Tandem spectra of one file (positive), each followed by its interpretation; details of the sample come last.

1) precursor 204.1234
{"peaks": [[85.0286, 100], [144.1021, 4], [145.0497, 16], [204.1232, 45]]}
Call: The ion is C9H18NO4+. Likely class: Carboxylic acids and derivatives. (p = 1.00). tR 41 s.
Annotated peaks: 204.1232 C9H18NO4+ precursor | 145.0497 C6H9O4+ loss of C3H9N | 144.1021 C7H14NO2+ loss of C2H4O2 | 85.0286 C4H5O2+ loss of C5H13NO2

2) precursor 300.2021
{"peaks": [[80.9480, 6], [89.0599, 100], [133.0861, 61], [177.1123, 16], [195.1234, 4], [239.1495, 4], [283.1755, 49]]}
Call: Best structure, with high confidence: Hexaethylene glycol, OCCOCCOCCOCCOCCOCCO (C12H26O7, [M+NH4]+). Likely class: Organooxygen compounds. (p = 0.94). tR 43 s.
Possible structures for C12H26O7 [M+NH4]+ (probability): 0.94 Hexaethylene glycol, OCCOCCOCCOCCOCCOCCO | 0.06 not listed
Annotated peaks: 283.1755 C12H27O7+ loss of NH3 | 133.0861 C6H13O3+ from *CCOCCOCCO | 89.0599 C4H9O2+ from *CCOCCO

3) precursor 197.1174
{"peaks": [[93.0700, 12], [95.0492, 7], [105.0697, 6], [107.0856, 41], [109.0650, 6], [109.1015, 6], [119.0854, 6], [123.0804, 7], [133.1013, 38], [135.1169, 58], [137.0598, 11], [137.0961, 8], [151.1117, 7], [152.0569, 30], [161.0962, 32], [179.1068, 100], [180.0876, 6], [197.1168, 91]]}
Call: Loliolide, C11H16O3, [M+H]+, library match (level 2). SMILES CC1(C)CC(O)CC2(C)OC(=O)C=C12. tR 52 s.
Annotated peaks: 197.1168 C11H17O3+ precursor | 179.1068 C11H15O2+ loss of H2O | 161.0962 C11H13O+ loss of 2 H2O | 151.1117 C10H15O+ loss of CH2O2 | 137.0961 C9H13O+ loss of C2H4O2 | 137.0598 C8H9O2+ loss of C3H8O | 135.1169 C10H15+ loss of CH2O3 | 133.1013 C10H13+ loss of CH2O2 + H2O | 123.0804 C8H11O+ loss of C3H6O2 | 119.0854 C9H11+ loss of C2H6O3 | 109.1015 C8H13+ loss of C3H4O3 | 109.0650 C7H9O+ loss of C4H8O2 | 107.0856 C8H11+ loss of C3H6O3 | 105.0697 C8H9+ loss of C3H8O3 | 95.0492 C6H7O+ loss of C5H10O2 | 93.0700 C7H9+ loss of C4H8O3

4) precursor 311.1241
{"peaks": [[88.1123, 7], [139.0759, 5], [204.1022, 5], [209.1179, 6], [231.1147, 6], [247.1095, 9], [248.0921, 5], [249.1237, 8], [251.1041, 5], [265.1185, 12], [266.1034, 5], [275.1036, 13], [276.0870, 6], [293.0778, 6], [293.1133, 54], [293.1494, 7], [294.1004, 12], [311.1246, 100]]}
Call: C14H19N2O6+; most likely C14H18N2O6 as [M+H]+. No structure assigned. (p = 0.87). tR 64 s.
Annotated peaks: 311.1246 C14H19N2O6+ precursor | 293.1133 C14H17N2O5+ loss of H2O | 276.0870 C14H14NO5+ loss of H2O + NH3 | 275.1036 C14H15N2O4+ loss of 2 H2O | 266.1034 C13H16NO5+ loss of CH3NO | 265.1185 C13H17N2O4+ loss of CH2O2 | 249.1237 C13H17N2O3+ loss of CH2O3 | 248.0921 C13H14NO4+ loss of CH5NO2 | 209.1179 C12H17O3+ loss of C2H2N2O3 | 204.1022 C12H14NO2+ loss of C2H5NO4 | 139.0759 C8H11O2+ loss of C6H8N2O4 | 88.1123 C5H14N+

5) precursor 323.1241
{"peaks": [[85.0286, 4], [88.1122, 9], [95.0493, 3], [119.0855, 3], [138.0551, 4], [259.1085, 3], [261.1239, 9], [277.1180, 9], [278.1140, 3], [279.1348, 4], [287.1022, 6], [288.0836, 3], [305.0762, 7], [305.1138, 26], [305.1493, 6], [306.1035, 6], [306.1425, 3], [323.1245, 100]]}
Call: Tentative composition C15H19N2O6+. (p = 0.81). tR 70 s.
Annotated peaks: 323.1245 C15H19N2O6+ precursor | 305.1138 C15H17N2O5+ loss of H2O | 287.1022 C15H15N2O4+ loss of 2 H2O | 279.1348 C14H19N2O4+ loss of CO2 | 277.1180 C14H17N2O4+ loss of CH2O2 | 261.1239 C14H17N2O3+ loss of CH2O3 | 259.1085 C14H15N2O3+ loss of CH2O2 + H2O | 138.0551 C7H8NO2+ loss of C8H11NO4 | 119.0855 C9H11+ | 95.0493 C6H7O+ | 88.1122 C5H14N+ | 85.0286 C4H5O2+

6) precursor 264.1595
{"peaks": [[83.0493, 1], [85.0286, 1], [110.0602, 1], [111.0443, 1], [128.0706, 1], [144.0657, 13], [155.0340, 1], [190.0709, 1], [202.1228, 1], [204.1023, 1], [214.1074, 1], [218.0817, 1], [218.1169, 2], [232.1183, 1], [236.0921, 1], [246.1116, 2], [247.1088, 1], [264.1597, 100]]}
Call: The ion is C15H22NO3+. (p = 0.95). tR 78 s.
Annotated peaks: 264.1597 C15H22NO3+ precursor | 218.1169 C13H16NO2+ loss of C2H6O | 204.1023 C12H14NO2+ loss of C3H8O | 202.1228 C13H16NO+ loss of C2H6O2 | 144.0657 C6H10NO3+ loss of C9H12 | 128.0706 C6H10NO2+ loss of C9H12O | 111.0443 C6H7O2+ loss of C9H15NO | 110.0602 C6H8NO+ loss of C9H14O2 | 85.0286 C4H5O2+ loss of C11H17NO | 83.0493 C5H7O+ loss of C10H15NO2

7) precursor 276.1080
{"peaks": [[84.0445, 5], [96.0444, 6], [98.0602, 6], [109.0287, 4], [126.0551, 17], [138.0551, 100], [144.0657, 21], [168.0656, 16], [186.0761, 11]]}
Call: The ion is C11H18NO7+. (p = 1.00). tR 79 s.
Annotated peaks: 186.0761 C8H12NO4+ loss of C3H6O3 | 168.0656 C8H10NO3+ loss of C3H8O4 | 144.0657 C6H10NO3+ loss of C5H8O4 | 138.0551 C7H8NO2+ loss of C4H10O5 | 126.0551 C6H8NO2+ loss of C5H10O5 | 98.0602 C5H8NO+ loss of C6H10O6 | 96.0444 C5H6NO+ loss of C6H12O6 | 84.0445 C4H6NO+ loss of C7H12O6

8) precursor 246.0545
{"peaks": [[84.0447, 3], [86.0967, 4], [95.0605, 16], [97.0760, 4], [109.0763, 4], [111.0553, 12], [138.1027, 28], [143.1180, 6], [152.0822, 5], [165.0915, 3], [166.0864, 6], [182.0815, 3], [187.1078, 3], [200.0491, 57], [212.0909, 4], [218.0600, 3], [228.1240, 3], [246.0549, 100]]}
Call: Tentative composition C8H12N3O4S+. (p = 0.89). tR 82 s.
Annotated peaks: 246.0549 C8H12N3O4S+ precursor | 218.0600 C7H12N3O3S+ loss of CO | 200.0491 C7H10N3O2S+ loss of CH2O2 | 152.0822 C7H10N3O+ loss of CH2O3S | 138.1027 C7H12N3+ loss of CO4S | 111.0553 C5H7N2O+ loss of C3H5NO3S | 109.0763 C6H9N2+ loss of C2H3NO4S | 97.0760 C5H9N2+ loss of C3H3NO4S | 95.0605 C5H7N2+ loss of C3H5NO4S | 86.0967 C5H12N+ loss of C3N2O4S | 84.0447 C4H6NO+ loss of C4H6N2O3S

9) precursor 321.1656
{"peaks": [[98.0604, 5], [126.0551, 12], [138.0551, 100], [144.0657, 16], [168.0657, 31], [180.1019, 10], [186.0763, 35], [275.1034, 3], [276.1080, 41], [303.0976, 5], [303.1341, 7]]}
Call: The ion is C13H25N2O7+. Likely class: Organooxygen compounds. (p = 1.00). tR 84 s.
Annotated peaks: 276.1080 C11H18NO7+ loss of C2H7N | 186.0763 C8H12NO4+ loss of C5H13NO3 | 180.1019 C10H14NO2+ loss of C3H11NO5 | 168.0657 C8H10NO3+ loss of C5H15NO4 | 144.0657 C6H10NO3+ loss of C7H15NO4 | 138.0551 C7H8NO2+ loss of C6H17NO5 | 126.0551 C6H8NO2+ loss of C7H17NO5 | 98.0604 C5H8NO+

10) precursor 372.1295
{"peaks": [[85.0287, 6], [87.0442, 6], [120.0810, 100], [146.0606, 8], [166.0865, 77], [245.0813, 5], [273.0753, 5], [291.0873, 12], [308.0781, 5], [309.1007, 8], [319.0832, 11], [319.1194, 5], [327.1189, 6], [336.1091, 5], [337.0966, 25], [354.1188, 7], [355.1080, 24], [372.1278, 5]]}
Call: C16H22NO9+; most likely C16H21NO9 as [M+H]+. No structure assigned. (p = 0.93). tR 86 s.
Annotated peaks: 372.1278 C16H22NO9+ precursor | 354.1188 C16H20NO8+ loss of H2O | 336.1091 C16H18NO7+ loss of 2 H2O | 291.0873 C15H15O6+ loss of CH7NO3 | 273.0753 C15H13O5+ loss of CH9NO4 | 245.0813 C14H13O4+ loss of C2H9NO5 | 166.0865 C9H12NO2+ | 146.0606 C9H8NO+ | 120.0810 C8H10N+ | 87.0442 C4H7O2+ | 85.0287 C4H5O2+

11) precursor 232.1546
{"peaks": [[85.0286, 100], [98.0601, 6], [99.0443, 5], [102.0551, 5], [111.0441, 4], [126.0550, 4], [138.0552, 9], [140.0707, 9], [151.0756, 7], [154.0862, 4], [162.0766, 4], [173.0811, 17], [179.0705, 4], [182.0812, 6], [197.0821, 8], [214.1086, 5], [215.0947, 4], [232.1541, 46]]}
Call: Level 3: CAR 4:0 | C11H21NO4 | [M+H]+. tR 88 s.
Annotated peaks: 232.1541 C11H22NO4+ precursor | 173.0811 C8H13O4+ loss of C3H9N | 162.0766 C6H12NO4+ loss of C5H10 | 151.0756 C9H11O2+ loss of C2H11NO2 | 126.0550 C6H8NO2+ loss of C5H14O2 | 102.0551 C4H8NO2+ loss of C7H14O2 | 99.0443 C5H7O2+ loss of C6H15NO2 | 98.0601 C5H8NO+ loss of C6H14O3 | 85.0286 C4H5O2+ loss of C7H17NO2

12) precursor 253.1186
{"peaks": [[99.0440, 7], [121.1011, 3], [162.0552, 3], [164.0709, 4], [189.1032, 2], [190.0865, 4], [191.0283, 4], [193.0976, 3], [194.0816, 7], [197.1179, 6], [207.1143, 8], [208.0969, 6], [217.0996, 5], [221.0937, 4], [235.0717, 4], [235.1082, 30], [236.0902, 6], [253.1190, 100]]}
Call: The ion is C12H17N2O4+. (p = 0.99). tR 88 s.
Annotated peaks: 253.1190 C12H17N2O4+ precursor | 235.1082 C12H15N2O3+ loss of H2O | 208.0969 C11H14NO3+ loss of CH3NO | 197.1179 C11H17O3+ loss of CN2O | 194.0816 C10H12NO3+ loss of C2H5NO | 193.0976 C10H13N2O2+ loss of C2H4O2 | 190.0865 C11H12NO2+ loss of CH5NO2 | 189.1032 C11H13N2O+ loss of CH2O2 + H2O | 164.0709 C9H10NO2+ loss of C3H7NO2 | 162.0552 C9H8NO2+ loss of C3H9NO2 | 121.1011 C9H13+ loss of C3H4N2O4 | 99.0440 C5H7O2+ loss of C7H10N2O2

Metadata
Source given for the study: Ocean Environmental Samples
Mass spectrometer: Q Exactive
Run details: method: Q Exactive
Data set: 220420 EcoHABMBARI0421 EnvMetabOrbi
Tags: Ocean
Accession: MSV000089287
